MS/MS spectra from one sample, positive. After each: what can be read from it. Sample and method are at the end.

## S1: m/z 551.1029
303.0500:100[C15H11O7+] 85.0290:11[C4H5O2+] 127.0390:9[C6H7O3+] 81.0342:8[C5H5O+] 109.0288:7[C6H5O2+] 69.0343:7[C4H5O+] 87.0083:6[C3H3O3+] 229.0499:5[C13H9O4+] 97.0290:4[C5H5O2+] 137.0234:4[C7H5O3+]
What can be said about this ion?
Level 2: Quercetin 3-O-malonylglucoside | C24H22O15 | [M+H]+ | O=C(O)CC(=O)OCC1OC(Oc2c(-c3ccc(O)c(O)c3)oc3cc(O)cc(O)c3c2=O)C(O)C(O)C1O A positional isomer or stereoisomer could give the same spectrum. Collision energy 27.5.

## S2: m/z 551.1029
303.0499:100[C15H11O7+] 85.0290:11[C4H5O2+] 127.0392:9[C6H7O3+] 81.0341:8[C5H5O+] 109.0288:6[C6H5O2+] 69.0343:5[C4H5O+] 159.0292:4[C6H7O5+] 87.0084:4[C3H3O3+] 229.0498:4[C13H9O4+] 97.0291:3[C5H5O2+]
Best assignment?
C24H22O15, seen as [M+H]+. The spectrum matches Quercetin 3-O-malonylglucoside, O=C(O)CC(=O)OCC1OC(Oc2c(-c3ccc(O)c(O)c3)oc3cc(O)cc(O)c3c2=O)C(O)C(O)C1O (MSI level 2). Regioisomers cannot be ruled out by MS2. Collision energy 27.5.

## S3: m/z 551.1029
303.0499:100[C15H11O7+] 97.0290:14[C5H5O2+] 85.0290:6[C4H5O2+] 69.0343:6[C4H5O+] 145.0495:6[C6H9O4+] 127.0392:5[C6H7O3+] 229.0500:5[C13H9O4+] 153.0183:5[C7H5O4+] 137.0232:4[C7H5O3+] 81.0341:4[C5H5O+]
Best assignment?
Level 2: Quercetin 3-O-malonylglucoside | C24H22O15 | [M+H]+ | O=C(O)CC(=O)OCC1OC(Oc2c(-c3ccc(O)c(O)c3)oc3cc(O)cc(O)c3c2=O)C(O)C(O)C1O Regioisomers cannot be ruled out by MS2. Collision energy 27.5.

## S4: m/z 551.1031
303.0498:100[C15H11O7+] 85.0290:11[C4H5O2+] 127.0391:9[C6H7O3+] 81.0342:8[C5H5O+] 69.0343:6[C4H5O+] 109.0287:6[C6H5O2+] 114.1282:6 87.0082:5[C3H3O3+] 97.0288:4[C5H5O2+] 159.0287:4[C6H7O5+]
Which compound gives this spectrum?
Neutral formula C24H22O15 ([M+H]+); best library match Quercetin 3-O-malonylglucoside, SMILES O=C(O)CC(=O)OCC1OC(Oc2c(-c3ccc(O)c(O)c3)oc3cc(O)cc(O)c3c2=O)C(O)C(O)C1O. A positional isomer or stereoisomer could give the same spectrum. Collision energy 27.5.

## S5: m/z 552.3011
175.1481:100[C13H19+] 119.0857:30[C9H11+] 133.1012:25[C10H13+] 193.1587:11[C13H21O+] 105.0702:7[C8H9+] 69.0706:6[C5H9+] 95.0859:5[C7H11+] 109.1014:5[C8H13+] 147.1168:4[C11H15+]
What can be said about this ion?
C25H46NO12+; most likely C25H42O12 as [M+NH4]+. No structure assigned. Likely class: Prenol lipids. (p = 0.99). Collision energy 27.5.
Ranked candidates for C25H42O12 [M+NH4]+: 0.23 CC1=C(C=CC(C)OC2OC(CO)C(O)C(O)C2O)C(C)(C)CC(OC2OC(CO)C(O)C(O)C2O)C1; 0.06 3-hydroxy-beta-ionol 3-[glucosyl-(1->6)-glucoside], CC1=C(C=CC(C)O)C(C)(C)CC(OC2OC(COC3OC(CO)C(O)C(O)C3O)C(O)C(O)C2O)C1; 0.71 none of these

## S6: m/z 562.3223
253.1436:100[C14H21O4+] 365.2324:88[C21H33O5+] 133.1014:51[C10H13+] 81.0705:44[C6H9+] 109.1016:40[C8H13+] 67.0551:36[C5H7+] 91.0548:35[C7H7+] 105.0703:32[C8H9+] 107.0860:27[C8H11+] 151.1119:26[C10H15O+]
Identity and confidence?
C27H48NO11+; most likely C27H44O11 as [M+NH4]+. No structure assigned. (p = 0.99). Collision energy 27.5.

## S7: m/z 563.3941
81.0706:100[C6H9+] 93.0702:58[C7H9+] 67.0551:54[C5H7+] 95.0860:52[C7H11+] 105.0704:42[C8H9+] 79.0548:39[C6H7+] 107.0857:37[C8H11+] 285.1696:37[C15H25O5+] 147.1168:36[C11H15+] 119.0857:35[C9H11+]
What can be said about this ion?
The ion is C33H55O7+. (p = 0.98). Collision energy 27.5.

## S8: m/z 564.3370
564.3376:100[C27H50NO11+ precursor] 316.2844:68[C18H38NO3+] 520.3481:60[C26H50NO9+] 280.2634:55[C18H34NO+] 298.2740:39[C18H36NO2+] 85.0290:20[C4H5O2+] 69.0343:18[C4H5O+] 67.0550:16[C5H7+] 81.0704:15[C6H9+] 127.0390:15[C6H7O3+]
What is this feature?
C27H50NO11+; most likely C27H49NO11 as [M+H]+. No structure assigned. (p = 0.98). Collision energy 27.5.

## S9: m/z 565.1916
163.0754:100[C10H11O2+] 181.0859:84[C10H13O3+] 299.1279:20[C18H19O4+] 149.0603:13[C9H9O2+] 105.0704:10[C8H9+] 317.1375:10 79.0549:9[C6H7+] 373.1646:9[C21H25O6+] 91.0546:7[C7H7+] 97.0653:6[C6H9O+]
What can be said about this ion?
The ion is C27H33O13+. (p = 1.00). Collision energy 27.5.

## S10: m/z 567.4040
567.4043:100[C36H55O5+ precursor] 81.0705:57[C6H9+] 67.0550:56[C5H7+] 105.0703:53[C8H9+] 79.0549:47[C6H7+] 55.0551:44[C4H7+] 275.2007:44[C18H27O2+] 91.0548:42[C7H7+] 95.0860:40[C7H11+] 93.0704:38[C7H9+]
Annotation?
The ion is C36H55O5+. (p = 0.97). Collision energy 27.5.

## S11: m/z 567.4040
567.4040:100[C36H55O5+ precursor] 67.0550:59[C5H7+] 81.0705:57[C6H9+] 55.0551:55[C4H7+] 105.0703:51[C8H9+] 79.0549:46[C6H7+] 95.0860:46[C7H11+] 91.0548:45[C7H7+] 93.0704:39[C7H9+] 275.2005:39[C18H27O2+]
Identity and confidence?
The ion is C36H55O5+. (p = 0.97). Collision energy 27.5.

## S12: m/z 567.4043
567.4050:100[C36H55O5+ precursor] 67.0550:72[C5H7+] 145.1012:64[C11H13+] 91.0548:62[C7H7+] 105.0702:61[C8H9+] 81.0705:59[C6H9+] 93.0704:54[C7H9+] 131.0856:52[C10H11+] 79.0549:52[C6H7+] 95.0860:48[C7H11+]
Identity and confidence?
The ion is C36H55O5+. (p = 0.97). Collision energy 27.5.

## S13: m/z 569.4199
275.2006:100[C18H27O2+] 93.0704:56[C7H9+] 81.0706:47[C6H9+] 79.0549:44[C6H7+] 105.0703:38[C8H9+] 91.0548:38[C7H7+] 69.0707:37[C5H9+] 121.1015:33[C9H13+] 119.0858:32[C9H11+] 67.0550:31[C5H7+]
What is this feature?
The ion is C36H57O5+. (p = 0.93). Collision energy 27.5.

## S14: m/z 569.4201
91.0547:100[C7H7+] 67.0550:98[C5H7+] 105.0703:97[C8H9+] 119.0857:93[C9H11+] 259.2057:78[C18H27O+] 93.0705:73[C7H9+] 95.0862:65[C7H11+] 133.1012:61[C10H13+] 79.0549:60[C6H7+] 81.0705:56[C6H9+]
Identity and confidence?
The ion is C36H57O5+. (p = 0.93). Collision energy 27.5.

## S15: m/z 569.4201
67.0551:100[C5H7+] 93.0705:89[C7H9+] 81.0705:84[C6H9+] 569.4218:82[C36H57O5+ precursor] 105.0702:74[C8H9+] 55.0551:74[C4H7+] 551.4066:69 145.1012:67[C11H13+] 91.0547:63[C7H7+] 95.0862:62[C7H11+]
Best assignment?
The ion is C36H57O5+. (p = 0.93). Collision energy 27.5.

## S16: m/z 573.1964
325.1432:100[C20H21O4+] 269.0807:94[C16H13O4+] 123.0442:19[C7H7O2+] 159.0439:11[C10H7O2+] 147.0440:8[C9H7O2+] 241.0855:5[C15H13O3+] 69.0707:3 199.0753:3 251.0704:3
Annotation?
C29H33O12+; most likely C29H32O12 as [M+H]+. No structure assigned. (p = 0.95). Collision energy 27.5.

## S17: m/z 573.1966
189.0910:100[C12H13O2+] 215.1067:60[C14H15O2+] 85.0290:31[C4H5O2+] 147.0804:28[C10H11O+] 127.0392:23[C6H7O3+] 325.1430:20[C20H21O4+] 69.0343:15[C4H5O+] 147.0441:15[C9H7O2+] 81.0341:15[C5H5O+] 109.0288:15[C6H5O2+]
What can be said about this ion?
C29H33O12+; most likely C29H32O12 as [M+H]+. No structure assigned. Likely class: Isoflavonoids. (p = 0.96). Collision energy 27.5.

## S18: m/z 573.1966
107.0495:100[C7H7O+] 325.1434:54[C20H21O4+] 219.1016:35[C13H15O3+] 165.0548:5[C9H9O3+] 85.0291:3 177.0908:3 127.0391:3
Identity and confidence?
C29H33O12+; most likely C29H32O12 as [M+H]+. No structure assigned. (p = 0.93). Collision energy 27.5.

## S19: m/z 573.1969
189.0911:100[C12H13O2+] 215.1069:55[C14H15O2+] 85.0290:42[C4H5O2+] 147.0805:31[C10H11O+] 127.0391:27[C6H7O3+] 325.1428:25 69.0343:18[C4H5O+] 109.0287:17[C6H5O2+] 81.0343:16[C5H5O+] 147.0440:15[C9H7O2+]
Best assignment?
C29H33O12+; most likely C29H32O12 as [M+H]+. No structure assigned. Likely class: Isoflavonoids. (p = 0.95). Collision energy 27.5.

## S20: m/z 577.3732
275.2005:100[C18H27O2+] 81.0705:71[C6H9+] 93.0704:67[C7H9+] 79.0549:60[C6H7+] 67.0550:49[C5H7+] 91.0546:48[C7H7+] 105.0702:46[C8H9+] 69.0707:42[C5H9+] 95.0860:38[C7H11+] 119.0858:33[C9H11+]
Identity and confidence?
The ion is C33H53O8+. (p = 0.96). Collision energy 27.5.

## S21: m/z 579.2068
167.0703:100[C9H11O3+] 579.2071:40[C28H35O13+ precursor] 181.0495:22[C9H9O4+] 387.1437:19[C21H23O7+] 173.0598:18[C11H9O2+] 417.1543:14[C22H25O8+] 145.0648:9[C10H9O+] 117.0701:6[C9H9+] 233.0806:5[C13H13O4+] 123.0442:5[C7H7O2+]
Best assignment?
The ion is C28H35O13+. (p = 1.00). Collision energy 27.5.

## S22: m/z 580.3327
60.0453:100[C2H6NO+] 332.2794:71[C18H38NO4+] 580.3328:54[C27H50NO12+ precursor] 314.2688:26[C18H36NO3+] 85.0290:17[C4H5O2+] 69.0343:14[C4H5O+] 81.0342:14[C5H5O+] 127.0390:12[C6H7O3+] 81.0706:12[C6H9+] 95.0860:12[C7H11+]
Identity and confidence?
C27H50NO12+; most likely C27H49NO12 as [M+H]+. No structure assigned. (p = 0.98). Collision energy 27.5.

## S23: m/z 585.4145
275.2007:100[C18H27O2+] 67.0550:40[C5H7+] 79.0549:39[C6H7+] 93.0703:35[C7H9+] 95.0860:32[C7H11+] 91.0548:30[C7H7+] 107.0858:29[C8H11+] 81.0704:28[C6H9+] 293.2111:24[C18H29O3+] 107.0494:24[C7H7O+]
What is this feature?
The ion is C36H57O6+. (p = 0.94). Collision energy 27.5.

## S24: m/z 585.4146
275.2005:100[C18H27O2+] 93.0704:53[C7H9+] 79.0549:49[C6H7+] 105.0703:43[C8H9+] 81.0705:43[C6H9+] 67.0550:41[C5H7+] 91.0547:39[C7H7+] 69.0706:38[C5H9+] 107.0859:31[C8H11+] 119.0857:31[C9H11+]
Identity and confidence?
The ion is C36H57O6+. (p = 0.94). Collision energy 27.5.

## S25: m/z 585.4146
275.2006:100[C18H27O2+] 91.0548:74[C7H7+] 79.0549:59[C6H7+] 67.0550:58[C5H7+] 105.0703:58[C8H9+] 119.0858:57[C9H11+] 93.0704:52[C7H9+] 107.0859:47[C8H11+] 81.0705:47[C6H9+] 55.0551:44[C4H7+]
Which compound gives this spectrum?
The ion is C36H57O6+. (p = 0.94). Collision energy 27.5.

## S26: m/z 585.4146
275.2008:100[C18H27O2+] 79.0549:80[C6H7+] 69.0707:74[C5H9+] 81.0706:72[C6H9+] 67.0550:66[C5H7+] 93.0704:66[C7H9+] 91.0548:60[C7H7+] 119.0857:54[C9H11+] 55.0551:54[C4H7+] 105.0702:54[C8H9+]
Annotation?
The ion is C36H57O6+. (p = 0.94). Collision energy 27.5.

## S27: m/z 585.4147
291.1953:100[C18H27O3+] 69.0707:74[C5H9+] 119.0859:73[C9H11+] 93.0705:73[C7H9+] 81.0705:71[C6H9+] 105.0703:68[C8H9+] 91.0548:67[C7H7+] 67.0551:64[C5H7+] 259.2053:62[C18H27O+] 79.0549:60[C6H7+]
Identity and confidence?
The ion is C36H57O6+. (p = 0.94). Collision energy 27.5.

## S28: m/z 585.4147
275.2004:100[C18H27O2+] 67.0550:66[C5H7+] 93.0705:65[C7H9+] 81.0705:62[C6H9+] 91.0548:60[C7H7+] 79.0549:59[C6H7+] 95.0861:55[C7H11+] 105.0703:51[C8H9+] 119.0858:50[C9H11+] 69.0706:47[C5H9+]
What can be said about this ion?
The ion is C36H57O6+. (p = 0.94). Collision energy 27.5.

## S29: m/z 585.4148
275.2005:100[C18H27O2+] 93.0704:62[C7H9+] 79.0549:53[C6H7+] 81.0705:47[C6H9+] 105.0703:47[C8H9+] 67.0550:45[C5H7+] 91.0548:42[C7H7+] 69.0707:40[C5H9+] 119.0858:38[C9H11+] 95.0860:37[C7H11+]
What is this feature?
The ion is C36H57O6+. (p = 0.94). Collision energy 27.5.

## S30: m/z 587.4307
93.0704:100[C7H9+] 291.1953:100[C18H27O3+] 81.0706:79[C6H9+] 67.0551:66[C5H7+] 95.0861:65[C7H11+] 69.0706:63[C5H9+] 107.0860:60[C8H11+] 79.0549:54[C6H7+] 121.1015:48[C9H13+] 91.0549:46[C7H7+]
What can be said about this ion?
The ion is C36H59O6+. (p = 0.93). Collision energy 27.5.

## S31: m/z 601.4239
221.1534:100[C14H21O2+] 119.0856:45[C9H11+] 165.0910:44[C10H13O2+] 105.0702:43[C8H9+] 93.0703:34[C7H9+] 601.4244:33[C40H57O4+ precursor] 91.0547:26[C7H7+] 145.1011:24[C11H13+] 143.0856:22[C11H11+] 95.0861:21[C7H11+]
Identity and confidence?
The ion is C40H57O4+. (p = 0.98). Collision energy 27.5.

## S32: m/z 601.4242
221.1536:100[C14H21O2+] 119.0857:50[C9H11+] 105.0702:48[C8H9+] 93.0705:37[C7H9+] 165.0911:35[C10H13O2+] 601.4296:33[C40H57O4+ precursor] 145.1008:30[C11H13+] 91.0549:27[C7H7+] 147.0805:26[C10H11O+] 133.1013:24[C10H13+]
What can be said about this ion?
The ion is C40H57O4+. (p = 0.99). Collision energy 27.5.

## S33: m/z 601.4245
105.0704:100[C8H9+] 93.0704:95[C7H9+] 119.0857:93[C9H11+] 121.1014:90[C9H13+] 107.0858:85[C8H11+] 81.0706:75[C6H9+] 145.1013:74[C11H13+] 133.1014:71[C10H13+] 91.0549:65[C7H7+] 157.1012:60[C12H13+]
Annotation?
The ion is C40H57O4+. Likely class: Prenol lipids. (p = 0.99). Collision energy 27.5.

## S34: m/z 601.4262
93.0704:100[C7H9+] 105.0703:97[C8H9+] 119.0858:93[C9H11+] 107.0859:83[C8H11+] 121.1014:81[C9H13+] 91.0548:76[C7H7+] 145.1012:67[C11H13+] 133.1011:64[C10H13+] 167.1067:63[C10H15O2+] 157.1012:61[C12H13+]
Which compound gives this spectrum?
The ion is C40H57O4+. Likely class: Prenol lipids. (p = 1.00). Collision energy 27.5.

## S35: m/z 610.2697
163.1117:100[C11H15O+] 287.0549:99[C15H11O6+] 233.1170:81[C14H17O3+] 145.1010:60[C11H13+] 269.1385:55[C14H21O5+] 85.0290:51[C4H5O2+] 173.0964:46[C12H13O+] 251.1275:45[C14H19O4+] 97.0652:43[C6H9O+] 187.1120:42[C13H15O+]
What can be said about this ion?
C26H44NO15+; most likely C26H40O15 as [M+NH4]+. No structure assigned. (p = 0.96). Collision energy 27.5.

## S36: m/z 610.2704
163.1118:100[C11H15O+] 303.0500:87[C15H11O7+] 233.1172:83[C14H17O3+] 145.1012:41[C11H13+] 173.0962:38[C12H13O+] 251.1276:31[C14H19O4+] 125.0599:29[C7H9O2+] 105.0703:27[C8H9+] 143.0702:27[C7H11O3+] 191.1067:24[C12H15O2+]
Best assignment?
C26H44NO15+; most likely C26H40O15 as [M+NH4]+. No structure assigned. (p = 0.98). Collision energy 27.5.

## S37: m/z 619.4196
291.1955:100[C18H27O3+] 107.0496:46[C7H7O+] 93.0705:45[C7H9+] 81.0706:35[C6H9+] 95.0860:34[C7H11+] 67.0551:33[C5H7+] 79.0550:31[C6H7+] 91.0547:31[C7H7+] 105.0703:30[C8H9+] 149.0960:29[C10H13O+]
What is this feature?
The ion is C36H59O8+. (p = 0.99). Collision energy 27.5.

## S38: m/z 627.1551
303.0499:100[C15H11O7+] 85.0290:14[C4H5O2+] 137.0236:5[C7H5O3+] 229.0502:4[C13H9O4+] 69.0343:4[C4H5O+] 153.0181:4[C7H5O4+] 97.0289:3[C5H5O2+]
Annotation?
Neutral formula C27H30O17 ([M+H]+); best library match Quercetin 3-O-sophoroside, SMILES O=c1c(OC2OC(CO)C(O)C(O)C2OC2OC(CO)C(O)C(O)C2O)c(-c2ccc(O)c(O)c2)oc2cc(O)cc(O)c12. The spectrum does not separate it from O=c1c(OC2OC(CO)C(OC3OC(CO)C(O)C(O)C3O)C(O)C2O)c(-c2ccc(O)c(O)c2)oc2cc(O)cc(O)c12. Collision energy 27.5.

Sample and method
Study organism: Morus alba
Acquired on: Q Exactive
Data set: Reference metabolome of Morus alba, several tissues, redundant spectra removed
